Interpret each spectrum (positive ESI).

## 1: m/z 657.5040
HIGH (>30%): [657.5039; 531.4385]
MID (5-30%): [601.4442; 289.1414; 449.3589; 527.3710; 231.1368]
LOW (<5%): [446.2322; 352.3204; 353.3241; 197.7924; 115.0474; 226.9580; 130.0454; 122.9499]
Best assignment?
Unassigned. Eluted at 7.5 min.

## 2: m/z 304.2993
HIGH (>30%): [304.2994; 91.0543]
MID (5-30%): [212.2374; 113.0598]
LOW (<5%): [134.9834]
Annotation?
[M]+ of C21H38N: Benzododecinium, CCCCCCCCCCCC[N+](C)(C)Cc1ccccc1, or an isomer much like it. Estimated probability 0.92. Eluted at 7.5 min.
Possible structures for C21H38N [M]+ (probability): Benzododecinium, CCCCCCCCCCCC[N+](C)(C)Cc1ccccc1 92%; none of these 8%
Annotated peaks: m/z 304.2994 precursor; m/z 212.2374 C14H30N+ (loss of C7H8); m/z 91.0543 C7H7+

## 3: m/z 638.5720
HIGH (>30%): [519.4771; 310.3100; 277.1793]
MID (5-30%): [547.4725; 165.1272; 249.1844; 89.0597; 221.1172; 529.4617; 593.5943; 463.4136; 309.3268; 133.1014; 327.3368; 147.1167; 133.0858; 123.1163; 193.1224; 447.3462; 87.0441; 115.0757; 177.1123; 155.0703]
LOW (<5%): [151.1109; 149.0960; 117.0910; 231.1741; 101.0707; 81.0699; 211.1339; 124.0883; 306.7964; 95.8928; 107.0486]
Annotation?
Ion formula C39H76NO5+; adduct and structure open. Estimated probability 0.95. Eluted at 7.7 min.
Annotated peaks: m/z 519.4771 C34H63O3+; m/z 463.4136 C30H55O3+; m/z 310.3100 C20H40NO+; m/z 277.1793 C17H25O3+; m/z 249.1844 C16H25O2+; m/z 221.1172 C13H17O3+; m/z 193.1224 C12H17O2+; m/z 165.1272 C11H17O+; m/z 155.0703 C8H11O3+; m/z 151.1109 C10H15O+; m/z 149.0960 C10H13O+; m/z 147.1167 C11H15+; m/z 133.1014 C10H13+; m/z 123.1163 C9H15+; m/z 117.0910 C6H13O2+; m/z 115.0757 C6H11O2+; m/z 87.0441 C4H7O2+

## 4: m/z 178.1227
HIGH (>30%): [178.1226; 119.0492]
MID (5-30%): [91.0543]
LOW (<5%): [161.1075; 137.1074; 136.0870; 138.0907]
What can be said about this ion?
Ion formula C11H16NO+; adduct and structure open. Estimated probability 0.96. Eluted at 7.7 min.
Annotated peaks: m/z 178.1226 precursor; m/z 119.0492 C8H7O+ (loss of C3H9N); m/z 91.0543 C7H7+ (loss of C4H9NO)

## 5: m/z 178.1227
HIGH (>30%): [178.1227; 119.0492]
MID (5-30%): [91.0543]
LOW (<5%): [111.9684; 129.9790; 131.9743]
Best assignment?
Ion formula C11H16NO+; adduct and structure open. Estimated probability 1.00. Eluted at 7.8 min.
Possible structures for C11H16NO [M]+ (probability): trimethyl(phenacyl)azanium, C[N+](C)(C)CC(=O)c1ccccc1 31%; none of these 69%
Annotated peaks: m/z 178.1227 precursor; m/z 119.0492 C8H7O+ (loss of C3H9N); m/z 91.0543 C7H7+ (loss of C4H9NO)

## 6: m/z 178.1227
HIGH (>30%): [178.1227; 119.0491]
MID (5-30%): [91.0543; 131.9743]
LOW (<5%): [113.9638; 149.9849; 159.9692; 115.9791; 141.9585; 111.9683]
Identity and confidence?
Ion formula C11H16NO+; adduct and structure open. Estimated probability 1.00. Eluted at 7.9 min.
Possible structures for C11H16NO [M]+ (probability): [(E)-2-(4-hydroxyphenyl)ethenyl]-trimethylazanium, C[N+](C)(C)C=Cc1ccc(O)cc1 12%; trimethyl(phenacyl)azanium, C[N+](C)(C)CC(=O)c1ccccc1 10%; trimethyl-(4-methylbenzoyl)azanium, Cc1ccc(C(=O)[N+](C)(C)C)cc1 6%; (2-formylphenyl)methyl-trimethylazanium, C[N+](C)(C)Cc1ccccc1C=O 5%; none of these 67%
Annotated peaks: m/z 178.1227 precursor; m/z 119.0491 C8H7O+ (loss of C3H9N); m/z 91.0543 C7H7+ (loss of C4H9NO)

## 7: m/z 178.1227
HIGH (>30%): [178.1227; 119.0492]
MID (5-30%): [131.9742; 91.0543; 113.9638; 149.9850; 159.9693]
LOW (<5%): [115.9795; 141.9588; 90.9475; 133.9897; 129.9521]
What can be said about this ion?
Ion formula C11H16NO+; adduct and structure open. Estimated probability 0.96. Eluted at 8.0 min.
Possible structures for C11H16NO [M]+ (probability): (2-formylphenyl)methyl-trimethylazanium, C[N+](C)(C)Cc1ccccc1C=O 23%; trimethyl(phenacyl)azanium, C[N+](C)(C)CC(=O)c1ccccc1 12%; (4-formylphenyl)methyl-trimethylazanium, C[N+](C)(C)Cc1ccc(C=O)cc1 9%; trimethyl-(4-methylbenzoyl)azanium, Cc1ccc(C(=O)[N+](C)(C)C)cc1 4%; (3-formylphenyl)methyl-trimethylazanium, C[N+](C)(C)Cc1cccc(C=O)c1 3%; none of these 49%
Annotated peaks: m/z 178.1227 precursor; m/z 119.0492 C8H7O+ (loss of C3H9N); m/z 91.0543 C7H7+ (loss of C4H9NO)

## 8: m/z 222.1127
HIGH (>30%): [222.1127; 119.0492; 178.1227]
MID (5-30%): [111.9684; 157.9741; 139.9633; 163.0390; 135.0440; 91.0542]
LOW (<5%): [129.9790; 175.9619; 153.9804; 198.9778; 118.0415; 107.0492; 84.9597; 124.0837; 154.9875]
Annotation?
Ion formula C12H16NO3+; adduct and structure open. Estimated probability 0.97. Eluted at 8.1 min.
Annotated peaks: m/z 222.1127 precursor; m/z 178.1227 C11H16NO+ (loss of CO2); m/z 163.0390 C9H7O3+ (loss of C3H9N); m/z 135.0440 C8H7O2+ (loss of C4H9NO); m/z 119.0492 C8H7O+; m/z 91.0542 C7H7+

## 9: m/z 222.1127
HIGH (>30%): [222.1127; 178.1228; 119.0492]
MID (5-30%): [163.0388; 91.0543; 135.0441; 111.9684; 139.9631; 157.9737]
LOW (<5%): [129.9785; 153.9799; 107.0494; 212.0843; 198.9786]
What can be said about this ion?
Ion formula C12H16NO3+; adduct and structure open. Estimated probability 1.00. Eluted at 8.2 min.
Annotated peaks: m/z 222.1127 precursor; m/z 178.1228 C11H16NO+ (loss of CO2); m/z 163.0388 C9H7O3+ (loss of C3H9N); m/z 135.0441 C8H7O2+ (loss of C4H9NO); m/z 119.0492 C8H7O+; m/z 91.0543 C7H7+

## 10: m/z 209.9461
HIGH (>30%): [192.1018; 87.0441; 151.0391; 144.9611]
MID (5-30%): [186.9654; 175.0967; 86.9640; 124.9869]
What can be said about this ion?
Unknown. Eluted at 8.2 min.

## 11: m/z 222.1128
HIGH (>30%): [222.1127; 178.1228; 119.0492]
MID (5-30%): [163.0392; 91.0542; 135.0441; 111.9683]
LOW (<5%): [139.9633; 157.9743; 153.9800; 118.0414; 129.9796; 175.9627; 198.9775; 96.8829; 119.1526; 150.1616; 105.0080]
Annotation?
Ion formula C12H16NO3+; adduct and structure open. Estimated probability 1.00. Eluted at 8.3 min.
Annotated peaks: m/z 222.1127 precursor; m/z 178.1228 C11H16NO+ (loss of CO2); m/z 163.0392 C9H7O3+ (loss of C3H9N); m/z 135.0441 C8H7O2+ (loss of C4H9NO); m/z 119.0492 C8H7O+; m/z 91.0542 C7H7+

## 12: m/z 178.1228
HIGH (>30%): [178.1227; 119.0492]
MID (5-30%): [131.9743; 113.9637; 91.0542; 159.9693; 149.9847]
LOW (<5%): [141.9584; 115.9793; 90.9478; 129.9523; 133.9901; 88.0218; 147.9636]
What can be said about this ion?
Ion formula C11H16NO+; adduct and structure open. Estimated probability 0.96. Eluted at 8.3 min.
Possible structures for C11H16NO [M]+ (probability): (2-formylphenyl)methyl-trimethylazanium, C[N+](C)(C)Cc1ccccc1C=O 23%; trimethyl(phenacyl)azanium, C[N+](C)(C)CC(=O)c1ccccc1 12%; (4-formylphenyl)methyl-trimethylazanium, C[N+](C)(C)Cc1ccc(C=O)cc1 9%; trimethyl-(4-methylbenzoyl)azanium, Cc1ccc(C(=O)[N+](C)(C)C)cc1 4%; (3-formylphenyl)methyl-trimethylazanium, C[N+](C)(C)Cc1cccc(C=O)c1 3%; none of these 49%
Annotated peaks: m/z 178.1227 precursor; m/z 119.0492 C8H7O+ (loss of C3H9N); m/z 91.0542 C7H7+ (loss of C4H9NO)

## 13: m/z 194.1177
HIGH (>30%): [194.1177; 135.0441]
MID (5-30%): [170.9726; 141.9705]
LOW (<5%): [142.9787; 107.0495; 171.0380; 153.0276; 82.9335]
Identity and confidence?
Ion formula C11H16NO2+; adduct and structure open. Estimated probability 0.99. Eluted at 8.3 min.
Annotated peaks: m/z 194.1177 precursor; m/z 135.0441 C8H7O2+ (loss of C3H9N); m/z 107.0495 C7H7O+ (loss of C4H9NO)

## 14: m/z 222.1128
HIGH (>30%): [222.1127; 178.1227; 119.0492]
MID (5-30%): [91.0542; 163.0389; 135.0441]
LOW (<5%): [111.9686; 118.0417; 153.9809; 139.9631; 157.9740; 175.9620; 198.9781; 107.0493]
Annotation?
Ion formula C12H16NO3+; adduct and structure open. Estimated probability 1.00. Eluted at 8.3 min.
Annotated peaks: m/z 222.1127 precursor; m/z 178.1227 C11H16NO+ (loss of CO2); m/z 163.0389 C9H7O3+ (loss of C3H9N); m/z 135.0441 C8H7O2+ (loss of C4H9NO); m/z 119.0492 C8H7O+; m/z 91.0542 C7H7+

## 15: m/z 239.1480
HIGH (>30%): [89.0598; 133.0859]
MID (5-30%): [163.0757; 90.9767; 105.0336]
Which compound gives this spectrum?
Likely formula C10H22O6 ([M+H]+, ion C10H23O6+). Estimated probability 1.00. Eluted at 8.4 min.
Possible structures for C10H22O6 [M+H]+ (probability): pentaethylene glycol, OCCOCCOCCOCCOCCO 30%; none of these 70%
Annotated peaks: m/z 133.0859 C6H13O3+; m/z 105.0336 C7H5O+; m/z 89.0598 C4H9O2+

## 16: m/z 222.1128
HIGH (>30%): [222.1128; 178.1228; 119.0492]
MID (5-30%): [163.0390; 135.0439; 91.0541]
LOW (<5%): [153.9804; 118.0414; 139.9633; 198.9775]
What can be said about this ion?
Ion formula C12H16NO3+; adduct and structure open. Estimated probability 1.00. Eluted at 8.4 min.
Annotated peaks: m/z 222.1128 precursor; m/z 178.1228 C11H16NO+ (loss of CO2); m/z 163.0390 C9H7O3+ (loss of C3H9N); m/z 135.0439 C8H7O2+ (loss of C4H9NO); m/z 119.0492 C8H7O+; m/z 91.0541 C7H7+

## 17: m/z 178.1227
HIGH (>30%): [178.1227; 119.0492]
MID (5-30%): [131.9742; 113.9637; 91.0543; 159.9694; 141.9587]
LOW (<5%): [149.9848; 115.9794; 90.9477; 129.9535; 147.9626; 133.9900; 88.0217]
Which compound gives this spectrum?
Ion formula C11H16NO+; adduct and structure open. Estimated probability 0.96. Eluted at 8.5 min.
Possible structures for C11H16NO [M]+ (probability): (2-formylphenyl)methyl-trimethylazanium, C[N+](C)(C)Cc1ccccc1C=O 23%; trimethyl(phenacyl)azanium, C[N+](C)(C)CC(=O)c1ccccc1 12%; (4-formylphenyl)methyl-trimethylazanium, C[N+](C)(C)Cc1ccc(C=O)cc1 9%; trimethyl-(4-methylbenzoyl)azanium, Cc1ccc(C(=O)[N+](C)(C)C)cc1 4%; (3-formylphenyl)methyl-trimethylazanium, C[N+](C)(C)Cc1cccc(C=O)c1 3%; none of these 49%
Annotated peaks: m/z 178.1227 precursor; m/z 119.0492 C8H7O+ (loss of C3H9N); m/z 91.0543 C7H7+ (loss of C4H9NO)

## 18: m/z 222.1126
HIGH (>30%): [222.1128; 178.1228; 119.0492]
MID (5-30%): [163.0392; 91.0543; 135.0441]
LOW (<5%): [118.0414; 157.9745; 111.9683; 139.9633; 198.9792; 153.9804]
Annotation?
Ion formula C12H16NO3+; adduct and structure open. Estimated probability 1.00. Eluted at 8.5 min.
Annotated peaks: m/z 222.1128 precursor; m/z 178.1228 C11H16NO+ (loss of CO2); m/z 163.0392 C9H7O3+ (loss of C3H9N); m/z 135.0441 C8H7O2+ (loss of C4H9NO); m/z 119.0492 C8H7O+; m/z 91.0543 C7H7+

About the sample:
Organism: Amycolatopsis
Acquired on: Q-Exactive
Preparation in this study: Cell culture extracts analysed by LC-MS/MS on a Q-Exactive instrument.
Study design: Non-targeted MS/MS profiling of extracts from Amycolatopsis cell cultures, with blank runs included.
Material: cell culture extract
Method: Q-Exactive LC-MS/MS
Dataset: Amycolatopsis Extracts
Keywords: Amycolatopsis, LC-MS/MS, extracts
